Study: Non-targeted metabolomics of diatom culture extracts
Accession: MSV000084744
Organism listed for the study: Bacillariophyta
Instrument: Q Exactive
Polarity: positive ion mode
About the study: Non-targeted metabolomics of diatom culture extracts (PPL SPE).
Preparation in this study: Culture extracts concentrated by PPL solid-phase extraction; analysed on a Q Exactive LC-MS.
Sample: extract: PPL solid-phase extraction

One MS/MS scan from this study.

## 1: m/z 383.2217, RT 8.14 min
383.222	100	C24H31O4+ (precursor)
365.211	42	C24H29O3+ (H2O lost)
283.169	32	C19H23O2+
189.127	54	C13H17O+
187.112	32	C13H15O+
171.117	35	C13H15+
157.101	36	C12H13+
153.091	37	C9H13O2+
149.096	38
147.080	33	C10H11O+
145.101	38
135.080	33
123.081	35
121.065	34	C8H9O+
119.086	38	C9H11+
109.065	38	C7H9O+
95.050	79	C6H7O+
83.050	34	C5H7O+

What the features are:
1 (383.2217): The ion is C24H31O4+.
